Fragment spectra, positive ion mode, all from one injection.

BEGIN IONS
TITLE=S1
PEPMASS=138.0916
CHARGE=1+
77.0389 45 C6H5+ (loss of C2H7NO)
91.0544 38 C7H7+ (loss of CH5NO)
92.0580 4
93.0696 24 C7H9+ (loss of CH3NO)
94.0405 9
95.0489 35 C6H7O+ (loss of C2H5N)
103.0546 100 C8H7+ (loss of H2O + NH3)
104.0597 6
105.0453 40
119.0480 4
121.0647 43 C8H9O+ (loss of NH3)
END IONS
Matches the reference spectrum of Tyramine. Formula C8H11NO, ion [M+H]+, structure c1(CCN)ccc(O)cc1. Could also be m-Tyramine (NCCc1cccc(O)c1). tR 0.7 min.

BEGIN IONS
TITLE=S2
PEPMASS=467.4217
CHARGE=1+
97.0760 3
97.1018 2
115.0867 100 C5H11N2O+
116.0709 52 C5H10NO2+
117.0751 3
133.0971 14 C5H13N2O2+
403.4041 3
431.4002 7 C28H51N2O+ (loss of 2 H2O)
432.4039 2
449.4105 11 C28H53N2O2+ (loss of H2O)
450.3955 34 C28H52NO3+ (loss of NH3)
451.3987 13
467.4218 21 precursor
END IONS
Likely formula C28H54N2O3 ([M+H]+, ion C28H55N2O3+). Class: Carboxylic acids and derivatives. tR 7.7 min.

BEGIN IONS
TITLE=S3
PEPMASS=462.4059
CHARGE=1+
95.0602 49 C5H7N2+
96.0651 5
112.0872 59 C5H10N3+
123.0390 3
209.0790 4
378.3727 3
426.3805 4
444.3956 100 C28H50N3O+ (loss of H2O)
445.3976 32
END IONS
Likely formula C28H51N3O2 ([M+H]+, ion C28H52N3O2+). tR 6.8 min.

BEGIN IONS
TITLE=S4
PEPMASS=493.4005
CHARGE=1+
95.0863 11 C7H11+
97.1020 16 C7H13+
110.0712 27
113.0704 61 C5H9N2O+
115.0865 78 C5H11N2O+
116.0711 20 C5H10NO2+
133.0999 11
144.0823 15
156.0780 18
159.0764 100 C6H11N2O3+
160.0774 16
335.3348 11
491.2566 11
493.4013 27 precursor
END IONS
Ion formula C29H53N2O4+; adduct and structure open. Another ion of the same compound would help confirm this. tR 9.0 min.

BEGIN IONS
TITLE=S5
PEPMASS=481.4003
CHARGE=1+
83.0609 5 C4H7N2+
84.0447 19 C4H6NO+
95.0859 2
101.0712 5 C4H9N2O+
109.1012 2
129.0662 18 C5H9N2O2+
130.0501 100 C5H8NO3+
131.0529 8
147.0768 32 C5H11N2O3+
148.0795 2
335.3309 6 C23H43O+
END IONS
Ion formula C28H53N2O4+; adduct and structure open. tR 9.1 min.

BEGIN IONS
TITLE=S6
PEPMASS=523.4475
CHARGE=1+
86.0600 50 C4H8NO+
104.0721 12
124.0375 6
153.1020 10 C8H13N2O+
154.0861 15 C8H12NO2+
171.1129 48 C8H15N2O2+
172.0966 100 C8H14NO3+
173.1010 12
188.0347 22
189.1254 20
431.3367 6
458.3599 47
459.3627 15
523.4468 17 precursor
END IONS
Ion formula C31H59N2O4+; adduct and structure open. tR 9.3 min.

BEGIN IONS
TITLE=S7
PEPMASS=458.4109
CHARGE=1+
95.0611 18 C5H7N2+
107.0601 42 C6H7N2+
109.0766 3 C6H9N2+
109.1056 2
112.0875 12 C5H10N3+
123.0412 3
124.0872 65 C6H10N3+
125.0904 8
126.1024 6 C6H12N3+
137.0926 2
440.4014 11 C29H50N3+ (loss of H2O)
441.4041 6
456.4069 3
458.4116 100
END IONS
Ion formula C29H52N3O+; adduct and structure open. tR 8.1 min.

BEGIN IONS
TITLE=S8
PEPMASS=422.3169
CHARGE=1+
83.0616 7
93.0677 2
95.0603 92 C5H7N2+
96.0624 3
112.0870 100 C5H10N3+
113.0893 8
123.0416 2
178.1009 3
295.1523 3
404.3088 5
405.3056 2
422.3176 67 precursor
END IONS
C27H39N3O, seen as [M+H]+: *NCCc1ncc[nH]1 with * = one 22:6 acyl chain. tR 6.5 min.

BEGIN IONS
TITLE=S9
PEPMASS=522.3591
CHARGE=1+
124.0372 5 C4H7NNaO2+
139.0240 4
152.0323 4 C5H7NNaO3+
188.0356 23
278.1729 2 C14H25NNaO3+
332.2208 3 C18H31NNaO3+
346.2356 3 C19H33NNaO3+
431.3363 5 C28H47OS+ (loss of H6NNaO3)
458.3611 48 C27H49NNaO3+ (loss of CH4OS)
459.3652 17
460.3662 2
504.3481 2
507.3355 2
522.3592 100 precursor
END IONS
Likely formula C28H53NO4S ([M+Na]+, ion C28H53NNaO4S+). Another ion of the same compound would help confirm this. tR 9.2 min.

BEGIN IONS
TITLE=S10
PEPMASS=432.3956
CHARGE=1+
83.0613 5 C4H7N2+
95.0603 78 C5H7N2+
96.0630 4
112.0869 85 C5H10N3+
113.0894 7
123.0423 2
414.3867 5 C27H48N3+ (loss of H2O)
429.3199 3
432.3949 100 precursor
END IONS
Likely formula C27H49N3O ([M+H]+, ion C27H50N3O+). tR 7.8 min.
Chance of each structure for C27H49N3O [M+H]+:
  CCCCCCCCCCC=CCCCCCCCCCC(=O)NCCc1ncc[nH]1 (in silico) (9%)
  something else (91%)

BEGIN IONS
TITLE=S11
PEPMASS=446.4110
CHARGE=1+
83.0605 3
95.0606 81 C5H7N2+
96.0634 4
112.0872 100 C5H10N3+
113.0896 7
428.4018 3
446.4106 80 precursor
END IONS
Likely formula C28H51N3O ([M+H]+, ion C28H52N3O+). tR 8.4 min.
Chance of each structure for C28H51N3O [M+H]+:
  C=CCCCCCCCCCCCCCCCCCCCCC(=O)NCCc1ncc[nH]1 (in silico) (19%)
  something else (81%)

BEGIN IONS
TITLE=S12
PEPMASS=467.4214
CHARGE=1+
83.0865 2
95.0850 2
97.1016 2
98.0603 3
115.0867 43 C5H11N2O+
116.0709 100 C5H10NO2+
117.0739 8
133.0974 33 C5H13N2O2+
134.1003 2
335.3303 3
404.3910 4 C27H50NO+ (loss of CH5NO2)
450.3940 13 C28H52NO3+ (loss of NH3)
451.3977 5
467.4217 71 precursor
END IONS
Ion formula C28H55N2O3+; adduct and structure open. tR 8.2 min.

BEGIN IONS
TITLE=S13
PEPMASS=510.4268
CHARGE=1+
81.0702 2
83.0860 3
95.0856 4 C7H11+
97.1013 4
109.1012 4
113.0710 32 C5H9N2O+
114.0551 6 C5H8NO2+
115.0867 8 C5H11N2O+
159.0768 100 C6H11N2O3+
160.0796 7
317.3208 4
335.3315 16 C23H43O+
336.3350 4
493.3997 6 C29H53N2O4+ (loss of NH3)
END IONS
Ion formula C29H56N3O4+; adduct and structure open. Class: Carboxylic acids and derivatives. tR 9.0 min.

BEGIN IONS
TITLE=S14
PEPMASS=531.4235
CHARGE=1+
112.0879 4 C5H10N3+
134.0718 3 C7H8N3+
137.0680 9
151.0973 4
179.0914 20 C6H12N4NaO+
180.0779 16
197.1035 9 C8H13N4O2+
471.3922 42 C28H52N2NaO2+ (loss of CH4N2O)
472.3908 16 C29H50N3O2+ (loss of H6NNaO)
473.3961 3
513.4126 28
514.4025 26
515.4062 10
531.4264 100 precursor
END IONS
Likely formula C29H56N4O3 ([M+Na]+, ion C29H56N4NaO3+). Another ion of the same compound would help confirm this. tR 7.8 min.

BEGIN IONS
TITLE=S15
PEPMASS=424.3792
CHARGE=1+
81.0702 12 C6H9+
83.0861 12 C6H11+
90.0553 100 C3H8NO2+
95.0857 21 C7H11+
97.1015 15 C7H13+
109.1014 16 C8H13+
111.1171 8 C8H15+
121.1010 8 C9H13+
123.1169 7 C9H15+
135.1169 9 C10H15+
149.1328 7 C11H17+
317.3204 8 C23H41+
335.3311 21 C23H43O+ (loss of C3H7NO2)
336.3338 6
END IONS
Lipid FA 23:1 amide of alanine (C26H49NO3, [M+H]+), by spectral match. Double-bond position and branching are not determined. tR 9.7 min.

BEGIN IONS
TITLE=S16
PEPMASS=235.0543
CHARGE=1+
132.0448 3
133.0539 4
134.0595 3
149.0704 12 C8H9N2O+ (loss of C3H2OS)
162.0772 4
165.0486 16 C8H9N2S+ (loss of C3H2O2)
166.0322 100 C8H8NOS+ (loss of C3H3NO)
167.0374 10
168.0282 4
193.0430 99 C9H9N2OS+ (loss of C2H2O)
194.0460 4
195.0422 3
207.0596 6 C10H11N2OS+ (loss of CO)
235.0538 75 precursor
END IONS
Ion formula C11H11N2O2S+; adduct and structure open. tR 3.1 min.

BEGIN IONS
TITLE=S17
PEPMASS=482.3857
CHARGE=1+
83.0862 2 C6H11+
84.0448 29 C4H6NO+
84.0816 3 C5H10N+
95.0861 4 C7H11+
97.1014 3 C7H13+
102.0552 22 C4H8NO2+
109.1016 3 C8H13+
129.0662 5
130.0503 100 C5H8NO3+
131.0536 6
147.0770 6
148.0611 84 C5H10NO4+
149.0643 5
335.3320 6 C23H43O+
END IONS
C28H51NO5, seen as [M+H]+: FA 23:1 amide of glutamic acid. tR 9.2 min.

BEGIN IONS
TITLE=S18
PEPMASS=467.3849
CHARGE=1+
87.0556 19 C3H7N2O+
88.0397 23 C3H6NO2+
95.0855 4 C7H11+
97.1014 5 C7H13+
109.1011 4 C8H13+
116.0343 11 C4H6NO3+
133.0609 100 C4H9N2O3+
134.0636 6
135.1169 3 C10H15+
317.3200 4 C23H41+
335.3320 12 C23H43O+
336.3349 3
422.3640 4 C26H48NO3+ (loss of CH3NO)
450.3589 4 C27H48NO4+ (loss of NH3)
END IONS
C27H50N2O4, seen as [M+H]+: FA 23:1 amide of asparagine. The chain is known only by its carbons and double bonds. tR 9.1 min.

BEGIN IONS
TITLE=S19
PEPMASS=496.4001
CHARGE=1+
75.0263 3
98.0602 27 C5H8NO+
102.0552 5 C4H8NO2+
116.0710 19 C5H10NO2+
144.0661 75 C6H10NO3+
145.0695 6
149.0272 20
162.0763 37 C6H12NO4+
163.0800 3
166.0535 47
362.3415 2 C24H44NO+
390.3735 11 C26H48NO+
436.3792 100 C27H50NO3+ (loss of C2H4O2)
437.3828 4
END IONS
Lipid FA 23:1 amide of aminoadipate (C29H53NO5, [M+H]+), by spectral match. tR 9.2 min.

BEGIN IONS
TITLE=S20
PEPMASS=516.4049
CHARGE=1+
91.0538 3
119.0493 6 C8H7O+
121.0654 3
123.0443 13 C7H7O2+
136.0757 100 C8H10NO+
137.0790 9
147.0445 9 C9H7O2+
165.0551 83 C9H9O3+
166.0589 8
182.0491 4
182.0816 70 C9H12NO3+
183.0851 8
335.3316 2
END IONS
Ion formula C32H54NO4+; adduct and structure open. Class: Carboxylic acids and derivatives. tR 9.4 min.

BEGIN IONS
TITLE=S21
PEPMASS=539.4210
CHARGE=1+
130.0648 4
132.0812 4
144.0810 6 C10H10N+
146.0603 14 C9H8NO+
159.0919 34 C10H11N2+
160.0949 4
170.0608 3
188.0712 100 C11H10NO2+
189.0743 12
205.0977 20 C11H13N2O2+
206.1011 3
493.4163 3
END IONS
Ion formula C34H55N2O3+; adduct and structure open. tR 9.8 min.

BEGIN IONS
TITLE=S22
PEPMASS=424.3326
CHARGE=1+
95.0605 86 C5H7N2+
99.0472 4
112.0873 100 C5H10N3+
113.0860 6
123.0409 6
145.1009 4 C11H13+
177.1290 5
221.1246 4
424.3335 41 precursor
END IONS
Likely formula C27H41N3O ([M+H]+, ion C27H42N3O+). tR 6.6 min.

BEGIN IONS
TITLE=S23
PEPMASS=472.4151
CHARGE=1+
103.0542 3
121.0649 100 C8H9O+
122.0683 9
138.0916 21 C8H12NO+
139.0949 2
472.4152 23 precursor
END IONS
Ion formula C31H54NO2+; adduct and structure open. Class: Phenols. tR 10.0 min.

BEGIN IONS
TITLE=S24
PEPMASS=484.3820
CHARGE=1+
102.0546 3 C4H8NO2+
104.0529 41 C4H10NS+
105.0557 2
133.0318 53 C5H9O2S+
134.0354 4
135.0289 3
150.0585 100 C5H12NO2S+
151.0612 7
152.0558 5
335.3297 3
390.3732 4 C26H48NO+ (loss of C2H6O2S)
436.3791 27 C27H50NO3+ (loss of CH4S)
437.3820 9
END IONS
C28H53NO3S, seen as [M+H]+: FA 23:1 amide of methionine. tR 9.9 min.

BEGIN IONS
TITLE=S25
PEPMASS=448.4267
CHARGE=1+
83.0608 2
95.0607 87 C5H7N2+
96.0636 6
112.0870 100 C5H10N3+
113.0897 6
446.4120 30
448.4272 68 precursor
END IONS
Likely formula C28H53N3O ([M+H]+, ion C28H54N3O+). Class: Fatty Acyls. tR 8.4 min.
Chance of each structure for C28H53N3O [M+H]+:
  histamine-C23:0, CCCCCCCCCCCCCCCCCCCCCCC(=O)NCCc1ncc[nH]1 (10%)
  something else (90%)

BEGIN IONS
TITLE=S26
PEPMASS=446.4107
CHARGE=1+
83.0608 3 C4H7N2+
95.0607 73 C5H7N2+
96.0634 3
112.0870 81 C5H10N3+
113.0898 5
428.4018 3
443.3356 2
444.3356 3
446.4111 100 precursor
END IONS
Ion formula C28H52N3O+; adduct and structure open. Class: Fatty Acyls. tR 9.0 min.

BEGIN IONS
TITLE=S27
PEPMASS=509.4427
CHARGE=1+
112.0871 5 C5H10N3+
115.0867 3 C5H11N2O+
116.0707 9 C5H10NO2+
130.0974 2 C5H12N3O+
158.0927 22 C6H12N3O2+
159.0952 2
175.1194 16 C6H15N4O2+
176.1223 2
449.4106 2 C28H53N2O2+ (loss of CH4N2O)
450.3952 11 C28H52NO3+ (loss of CH5N3)
451.3980 3
492.4164 10 C29H54N3O3+ (loss of NH3)
493.4196 3
509.4429 100 precursor
END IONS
Ion formula C29H57N4O3+; adduct and structure open. tR 7.7 min.

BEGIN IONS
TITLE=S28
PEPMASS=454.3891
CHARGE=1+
83.0857 2 C6H11+
95.0858 4 C7H11+
97.1012 3 C7H13+
102.0549 14 C4H8NO2+
109.1011 3 C8H13+
120.0655 100 C4H10NO3+
121.0685 5
335.3307 6 C23H43O+
436.3783 13 C27H50NO3+ (loss of H2O)
437.3833 4
END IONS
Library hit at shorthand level: FA 23:1 amide of threonine | C27H51NO4 | [M+H]+. tR 9.3 min.

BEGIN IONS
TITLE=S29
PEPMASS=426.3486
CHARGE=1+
95.0607 100 C5H7N2+
96.0639 4
112.0873 81 C5H10N3+
113.0901 9
135.0812 4 C9H11O+
237.1050 4
336.3257 21
337.3323 6
408.3379 4 C27H42N3+ (loss of H2O)
424.4272 4
426.3503 48 precursor
END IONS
Likely formula C27H43N3O ([M+H]+, ion C27H44N3O+). tR 6.9 min.

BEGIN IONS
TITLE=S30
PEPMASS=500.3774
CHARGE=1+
75.0267 3
102.0552 5 C4H8NO2+
144.0656 2
149.0270 21 C5H9O3S+
166.0537 61 C5H12NO3S+
167.0564 4
168.0502 2
390.3735 11 C26H48NO+
391.3773 3
436.3794 100 C27H50NO3+ (loss of CH4OS)
437.3829 32
438.3870 5
END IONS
Likely formula C28H53NO4S ([M+H]+, ion C28H54NO4S+). tR 9.2 min.

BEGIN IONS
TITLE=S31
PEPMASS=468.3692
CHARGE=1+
88.0389 28 C3H6NO2+
95.0856 6 C7H11+
97.1014 7 C7H13+
109.1010 6 C8H13+
115.0866 11
116.0346 30 C4H6NO3+
116.0712 23 C5H10NO2+
123.1175 4
133.0607 12
133.0984 7
134.0451 100 C4H8NO4+
135.0474 8
335.3285 7
450.3980 4
END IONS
Likely formula C27H49NO5 ([M+H]+, ion C27H50NO5+). tR 9.2 min.

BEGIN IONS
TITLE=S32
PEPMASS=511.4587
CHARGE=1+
112.0870 5 C5H10N3+
115.0868 5 C5H11N2O+
116.0711 11 C5H10NO2+
130.0970 2 C5H12N3O+
158.0929 28 C6H12N3O2+
159.0951 3
175.1195 19 C6H15N4O2+
176.1218 2
452.4109 12 C28H54NO3+ (loss of CH5N3)
453.4188 3
494.4311 7 C29H56N3O3+ (loss of NH3)
495.4344 4
509.4435 9
511.4589 100 precursor
END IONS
Likely formula C29H58N4O3 ([M+H]+, ion C29H59N4O3+). tR 8.2 min.
Chance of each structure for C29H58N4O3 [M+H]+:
  Arg-C23:0, CCCCCCCCCCCCCCCCCCCCCCC(=O)NC(CCCNC(=N)N)C(=O)O (in silico) (11%)
  something else (89%)

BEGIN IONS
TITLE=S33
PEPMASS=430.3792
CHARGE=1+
95.0604 100 C5H7N2+
96.0627 9
109.1006 6 C8H13+
112.0867 72 C5H10N3+
113.0911 6
121.0991 6
412.3717 10
430.3786 82 precursor
END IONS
Likely formula C27H47N3O ([M+H]+, ion C27H48N3O+). tR 7.4 min.
Chance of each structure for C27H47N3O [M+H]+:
  CCCCCCC=CCC=CCCCCCCCCCCC(=O)NCCc1ncc[nH]1 (in silico) (11%)
  something else (89%)

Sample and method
Acquired on: maXis
Preparation in this study: Fatty acids chemically coupled to amines; crude mixtures analysed by LC-MS/MS on a Bruker maXis Q-ToF in positive mode, Kinetex polar C18 column, water/acetonitrile with 0.1% formic acid gradient.
This injection: material: synthetic N-acyl amide mixture from C23:1 fatty acid; method: LC-MS/MS positive mode, maXis Q-ToF; run type: standard
Project: Synthetic mixtures of acyl amides
